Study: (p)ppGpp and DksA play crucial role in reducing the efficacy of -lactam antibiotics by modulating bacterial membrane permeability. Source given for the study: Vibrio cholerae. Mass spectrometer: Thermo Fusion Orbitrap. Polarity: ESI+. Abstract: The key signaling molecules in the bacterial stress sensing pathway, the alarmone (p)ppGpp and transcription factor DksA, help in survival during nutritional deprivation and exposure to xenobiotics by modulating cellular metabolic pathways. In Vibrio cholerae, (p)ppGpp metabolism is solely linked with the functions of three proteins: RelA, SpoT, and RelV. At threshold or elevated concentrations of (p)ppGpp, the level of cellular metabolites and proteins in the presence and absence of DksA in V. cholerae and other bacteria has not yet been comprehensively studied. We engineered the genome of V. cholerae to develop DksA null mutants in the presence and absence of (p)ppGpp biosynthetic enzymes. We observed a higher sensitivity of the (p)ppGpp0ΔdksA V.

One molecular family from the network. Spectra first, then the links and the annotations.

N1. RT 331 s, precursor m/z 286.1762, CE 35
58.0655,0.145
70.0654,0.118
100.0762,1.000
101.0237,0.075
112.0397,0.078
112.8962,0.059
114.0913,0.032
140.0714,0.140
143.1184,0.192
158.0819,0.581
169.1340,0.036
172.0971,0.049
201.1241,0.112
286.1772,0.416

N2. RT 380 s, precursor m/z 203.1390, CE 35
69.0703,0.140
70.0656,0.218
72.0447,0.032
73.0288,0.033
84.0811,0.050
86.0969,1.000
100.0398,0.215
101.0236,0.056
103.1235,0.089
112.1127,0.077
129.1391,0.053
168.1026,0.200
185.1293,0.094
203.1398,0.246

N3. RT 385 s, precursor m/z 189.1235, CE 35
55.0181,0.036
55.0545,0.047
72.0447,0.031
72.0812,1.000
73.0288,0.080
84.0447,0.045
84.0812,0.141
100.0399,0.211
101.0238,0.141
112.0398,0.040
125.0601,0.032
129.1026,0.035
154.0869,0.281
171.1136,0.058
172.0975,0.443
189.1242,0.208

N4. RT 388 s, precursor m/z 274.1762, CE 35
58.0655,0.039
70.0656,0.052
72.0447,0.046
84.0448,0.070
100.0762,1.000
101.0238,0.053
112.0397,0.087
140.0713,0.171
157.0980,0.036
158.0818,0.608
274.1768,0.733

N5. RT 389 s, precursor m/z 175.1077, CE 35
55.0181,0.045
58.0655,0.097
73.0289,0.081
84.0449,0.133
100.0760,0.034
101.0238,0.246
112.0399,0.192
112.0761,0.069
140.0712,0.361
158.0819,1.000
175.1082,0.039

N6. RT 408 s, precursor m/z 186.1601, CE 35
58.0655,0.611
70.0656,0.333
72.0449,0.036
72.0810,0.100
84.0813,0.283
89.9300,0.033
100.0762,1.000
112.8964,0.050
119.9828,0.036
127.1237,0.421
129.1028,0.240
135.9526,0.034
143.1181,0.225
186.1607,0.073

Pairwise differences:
N2 = N3 +CH2 (14.0155)
N3 = N5 +CH2 (14.0158)
N4 = N5 +C5H9NO (99.0685)
N1 = N4 +C (12.0000)
N1 = N6 +C4H4O3 (100.0161)

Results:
N3: Fragment formulas: 172.0975 C8H14NO3+, 154.0869 C8H12NO2+, 101.0238 C4H5O3+, 100.0399 C4H6NO2+, 73.0288 C3H5O2+, 72.0812 C4H10N+. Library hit: O=C(O)CCC(=O)NCCCCN; C8H16N2O3; [M+H]+.
N2: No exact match. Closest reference: a known compound, NCCCCNC(=O)CCC(=O)O ([M+H]+ 189.1234), shifted by +14.0157 (+CH2). Ion C9H19N2O3+, neutral C9H18N2O3. The scaffold is a hypothesis.
N5: Likely formula C7H14N2O3 ([M+H]+, ion C7H15N2O3+).
N4: Likely formula C12H23N3O4 ([M+H]+, ion C12H24N3O4+). Class: Fatty Acyls.
N1: Ion formula probably C13H24N3O4+. This ion alone may not settle the call.
N6: Likely formula C9H19N3O ([M+H]+, ion C9H20N3O+).
